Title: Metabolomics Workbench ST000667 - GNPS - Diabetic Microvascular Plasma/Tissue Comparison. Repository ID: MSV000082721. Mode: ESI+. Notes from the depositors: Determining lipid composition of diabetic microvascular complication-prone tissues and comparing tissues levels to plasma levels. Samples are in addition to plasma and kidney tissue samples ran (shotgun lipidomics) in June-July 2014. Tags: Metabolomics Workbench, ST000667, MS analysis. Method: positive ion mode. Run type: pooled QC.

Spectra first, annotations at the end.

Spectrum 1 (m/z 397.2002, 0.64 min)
119.0858 (100%) "C9H11+"
397.2016 (95%) "C24H29O5+ (precursor)"
156.0938 (11%) "C12H12+•"
171.1170 (8%) "C13H15+"
133.0646 (7%) "C9H9O+"
263.1393 (6%)
216.9466 (3%)
256.9605 (3%)
157.1011 (3%)
173.0975 (3%)
Spectrum 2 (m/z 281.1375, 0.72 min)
135.0800 (100%) "C9H11O+ (C6H10O4 lost)"
281.1378 (65%) "C15H21O5+ (precursor)"
133.0647 (53%) "C9H9O+ (C6H12O4 lost)"
107.0861 (36%) "C8H11+ (C7H10O5 lost)"
69.0354 (17%)
147.0651 (12%) "C6H11O4+ (C9H10O lost)"
105.0703 (10%) "C8H9+ (C7H12O5 lost)"
91.0544 (10%) "C7H7+ (C8H14O5 lost)"
129.0533 (9%)
83.0500 (7%) "C5H7O+ (C10H14O4 lost)"
Spectrum 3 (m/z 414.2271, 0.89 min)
397.2014 (100%) "C24H29O5+ (NH3 lost)"
119.0859 (98%) "C9H11+"
263.1282 (30%) "C15H19O4+ (C9H13NO lost)"
414.2301 (30%) "C24H32NO5+ (precursor)"
135.0809 (23%) "C9H11O+"
133.0655 (9%) "C9H9O+"
107.0854 (7%) "C8H11+"
217.1200 (5%)
199.1123 (5%) "C14H15O+"
207.1007 (4%) "C12H15O3+"
Spectrum 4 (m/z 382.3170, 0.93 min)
365.2891 (100%) "C19H41O6+ (NH3 lost)"
382.3131 (72%) "C19H44NO6+ (precursor)"
239.1474 (30%) "C10H23O6+ (C9H21N lost)"
133.0829 (15%)
89.0597 (11%) "C4H9O2+"
215.2042 (8%)
195.1240 (7%)
149.0999 (5%)
89.0679 (5%)
177.1202 (4%)
Spectrum 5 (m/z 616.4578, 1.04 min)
616.4609 (100%) "C30H66NO11+ (precursor)"
599.4320 (11%) "C30H63O11+ (NH3 lost)"
459.2791 (10%) "C20H43O11+ (C10H23N lost)"
274.2741 (9%) "C16H36NO2+"
557.1613 (5%)
133.0852 (5%) "C6H13O3+"
89.0604 (3%) "C4H9O2+"
177.1075 (2%)
422.3355 (2%)
229.2191 (2%)
Spectrum 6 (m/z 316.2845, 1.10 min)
299.2573 (100%) "C18H35O3+ (NH3 lost)"
281.2472 (99%) "C18H33O2+ (H2O + NH3 lost)"
263.2356 (21%) "C18H31O+ (2 H2O + NH3 lost)"
245.2272 (14%) "C18H29+ (H9NO3 lost)"
253.2529 (9%) "C17H33O+ (CH5NO2 lost)"
95.0867 (9%)
141.1276 (7%) "C9H17O+ (C9H21NO2 lost)"
316.2878 (7%) "C18H38NO3+ (precursor)"
155.1421 (6%) "C10H19O+ (C8H19NO2 lost)"
81.0709 (6%) "C6H9+"
Spectrum 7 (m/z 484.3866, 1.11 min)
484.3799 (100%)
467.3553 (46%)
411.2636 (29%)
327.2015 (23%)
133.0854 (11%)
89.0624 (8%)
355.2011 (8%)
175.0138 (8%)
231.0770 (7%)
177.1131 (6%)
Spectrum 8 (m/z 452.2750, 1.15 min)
311.2584 (100%) "C19H35O3+ (C2H8NO4P lost)"
452.2737 (76%) "C21H43NO7P+ (precursor)"
434.2622 (18%)
239.1469 (18%)
271.9410 (18%)
197.1904 (14%) "C13H25O+"
283.1754 (11%)
392.1660 (11%)
435.3279 (10%)
119.0852 (8%) "C9H11+"
Spectrum 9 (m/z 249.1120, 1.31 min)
133.0645 (100%) "C9H9O+ (C5H8O3 lost)"
249.1139 (17%) "C14H17O4+ (precursor)"
105.0700 (13%) "C8H9+ (C6H8O4 lost)"
231.1041 (9%)
79.0542 (5%) "C6H7+ (C8H10O4 lost)"
143.0860 (3%)
69.0345 (3%)
131.0845 (2%)
151.0705 (2%)
134.1525 (2%)
Spectrum 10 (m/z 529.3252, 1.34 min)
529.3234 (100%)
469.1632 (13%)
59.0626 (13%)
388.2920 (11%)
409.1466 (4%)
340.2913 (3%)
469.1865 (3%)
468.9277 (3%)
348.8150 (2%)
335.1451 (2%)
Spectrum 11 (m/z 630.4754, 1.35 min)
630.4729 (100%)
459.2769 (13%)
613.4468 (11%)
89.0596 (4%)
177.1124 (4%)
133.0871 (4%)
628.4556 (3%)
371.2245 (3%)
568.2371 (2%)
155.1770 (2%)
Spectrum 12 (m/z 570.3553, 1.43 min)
570.3513 (100%) "C30H53NO7P+ (precursor)"
184.0720 (19%) "C5H15NO4P+"
497.1503 (9%)
552.3402 (6%) "C30H51NO6P+ (H2O lost)"
371.2381 (5%)
104.1077 (3%) "C5H14NO+"
133.0834 (2%)
552.3243 (2%) "C30H49O7P+•"
441.0885 (2%)
553.2302 (2%)
Spectrum 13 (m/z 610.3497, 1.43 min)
610.3412 (100%)
184.0718 (45%) "C5H15NO4P+"
451.1580 (13%)
355.0712 (10%)
195.0366 (8%)
416.2901 (3%) "C22H43NO4P+ (C10H10O4 lost)"
415.0241 (3%)
116.9725 (3%) "C3H2O3P+"
395.0986 (3%)
125.0033 (2%)
Spectrum 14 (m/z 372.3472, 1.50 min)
159.1158 (100%) "C12H15+"
205.1209 (27%)
355.1893 (11%)
354.3361 (10%) "C22H44NO2+ (H2O lost)"
372.3458 (7%) "C22H46NO3+ (precursor)"
144.0932 (7%)
131.0847 (5%) "C10H11+"
221.1142 (5%)
355.1083 (4%)
129.0722 (3%)
Spectrum 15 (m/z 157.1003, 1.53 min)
141.0697 (100%) "C11H9+ (CH4 lost)"
142.0776 (97%) "C11H10+•"
157.1015 (51%) "C12H13+ (precursor)"
115.0531 (30%) "C9H7+ (C3H6 lost)"
129.0678 (9%)
98.9749 (3%)
91.0537 (3%)
139.0539 (3%)
128.0618 (3%)
139.1263 (2%)
Spectrum 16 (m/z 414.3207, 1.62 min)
397.2949 (100%) "C23H41O5+ (NH3 lost)"
271.1518 (93%) "C14H23O5+ (C9H21N lost)"
414.3213 (48%) "C23H44NO5+ (precursor)"
121.0645 (19%) "C8H9O+"
165.0890 (15%)
133.0881 (15%)
209.1187 (7%)
291.2315 (6%)
119.0880 (6%)
397.1951 (6%)
Spectrum 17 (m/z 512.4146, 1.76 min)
512.4135 (100%) "C26H58NO8+ (precursor)"
327.2006 (50%) "C14H31O8+ (C12H27N lost)"
495.3881 (18%) "C26H55O8+ (NH3 lost)"
133.0855 (14%) "C6H13O3+"
89.0610 (9%)
177.1129 (7%) "C8H17O4+"
184.0724 (5%)
283.1766 (3%) "C12H27O7+"
185.0760 (2%)
186.0757 (2%) "C8H12NO4+"
Spectrum 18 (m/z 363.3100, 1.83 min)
195.1227 (100%) "C8H19O5+ (C12H24 lost)"
133.0851 (38%)
89.0600 (18%)
59.0625 (10%)
201.0430 (9%)
285.1739 (8%)
151.0924 (8%)
307.2260 (6%)
107.0750 (5%)
333.9129 (3%)
Spectrum 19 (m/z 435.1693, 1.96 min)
435.1675 (100%) "C19H33O7P2+ (precursor)"
229.0016 (44%) "C5H11O6P2+"
183.0403 (25%)
165.0325 (17%)
379.1079 (11%) "C15H25O7P2+ (C4H8 lost)"
117.0112 (7%)
361.0982 (5%) "C15H23O6P2+ (C4H10O lost)"
147.0202 (4%) "C5H8O3P+"
215.0807 (4%)
314.9846 (4%)
Spectrum 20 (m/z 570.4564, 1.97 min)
570.4543 (100%) "C29H64NO9+ (precursor)"
371.2271 (76%) "C16H35O9+ (C13H29N lost)"
133.0861 (23%) "C6H13O3+"
177.1119 (14%) "C8H17O4+"
553.4290 (13%) "C29H61O9+ (NH3 lost)"
89.0610 (11%)
512.3583 (7%)
327.2005 (5%) "C14H31O8+"
221.1378 (4%) "C10H21O5+"
283.1738 (3%) "C12H27O7+"

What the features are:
1 (397.2002): Composition C24H29O5+; not identified further.
Ranked candidates for C24H30O6 [M+H-H2O]+: Dimethyldibenzylidene sorbitol, Cc1ccc(C2OC3COC(c4ccc(C)c(C)c4)OC3C(C(O)CO)O2)cc1C (0.21); Cc1ccc(C)c(C2OC3COC(c4cc(C)ccc4C)OC3C(C(O)CO)O2)c1 (0.07); something else (0.72)
2 (281.1375): Composition C15H21O5+; not identified further.
3 (414.2271): Composition C24H32NO5+; not identified further. Estimated probability 0.99.
4 (382.3170): Ion C19H44NO6+, likely [M+NH4]+ of C19H40O6; structure open. Class: Organooxygen compounds.
Ranked candidates for C19H40O6 [M+NH4]+: CC(C)CCCCCCOCCOCCOCCOCCOCCO (0.10); 3,6,9,12,15-Pentaoxatetracosan-1-ol, CCCCCCCCCOCCOCCOCCOCCOCCO (0.06); CCC(C)CCCCCOCCOCCOCCOCCOCCO (0.06); something else (0.78)
5 (616.4578): Composition C30H66NO11+; not identified further. Class: Organooxygen compounds.
6 (316.2845): Ion formula probably C18H38NO3+. Estimated probability 0.80.
7 (484.3866): Unassigned.
8 (452.2750): LPE 16:1, C21H42NO7P, [M+H]+; lysophosphatidylethanolamine by its class-specific fragments.
9 (249.1120): Composition C14H17O4+; not identified further.
10 (529.3252): Unassigned.
11 (630.4754): Unknown.
12 (570.3553): LPC 22:5, C30H52NO7P, [M+H]+; lysophosphatidylcholine by its class-specific fragments. Double-bond position and branching are not determined.
13 (610.3497): phosphatidylcholine; PC 24:6; C32H52NO8P; [M+H]+. Sum composition; the individual chains are not resolved.
14 (372.3472): Composition C22H46NO3+; not identified further. Estimated probability 0.93.
15 (157.1003): Composition C12H13+; not identified further.
16 (414.3207): Ion C23H44NO5+, likely [M+NH4]+ of C23H40O5; structure open.
Ranked candidates for C23H40O5 [M+NH4]+: CCCCCCC(C)(C)c1ccc(OCCOCCOCCOCCO)cc1 (0.30); something else (0.70)
17 (512.4146): Ion C26H58NO8+, likely [M+NH4]+ of C26H54O8; structure open. Class: Organooxygen compounds.
Ranked candidates for C26H54O8 [M+NH4]+: Dodecylheptaglycol, CCCCCCCCCCCCOCCOCCOCCOCCOCCOCCOCCO (0.18); CCCCCCCCCCC(C)OCCOCCOCCOCCOCCOCCOCCO (in silico) (0.07); CCCCCCCC(CCCC)OCCOCCOCCOCCOCCOCCOCCO (0.06); something else (0.69)
18 (363.3100): Ion C20H43O5+, likely [M+H]+ of C20H42O5; structure open. Class: Organooxygen compounds.
Ranked candidates for C20H42O5 [M+H]+: 3,6,9,12-Tetraoxatetracosan-1-ol, CCCCCCCCCCCCOCCOCCOCCOCCO (0.46); 2-[2-[2-(2-dodecan-2-yloxyethoxy)ethoxy]ethoxy]ethanol, CCCCCCCCCCC(C)OCCOCCOCCOCCO (0.07); something else (0.47)
19 (435.1693): Ion C19H33O7P2+, likely [M+H]+ of C19H32O7P2; structure open. Estimated probability 0.93.
Ranked candidates for C19H32O7P2 [M+H]+: CC(C)(C)c1ccc(OP2OCC(CO)(COP(O)O)CO2)c(C(C)(C)C)c1 (in silico) (0.20); something else (0.80)
20 (570.4564): Ion C29H64NO9+, likely [M+NH4]+ of C29H60O9; structure open. Class: Organooxygen compounds. Estimated probability 0.96.
Ranked candidates for C29H60O9 [M+NH4]+: CCCCCCCCCCCC(C)OCCOCCOCCOCCOCCOCCOCCOCCO (0.23); CCCCCCCCCCCCCOCCOCCOCCOCCOCCOCCOCCOCCO (0.06); CCCCCCC(CCCCCC)OCCOCCOCCOCCOCCOCCOCCOCCO (in silico) (0.03); something else (0.68)
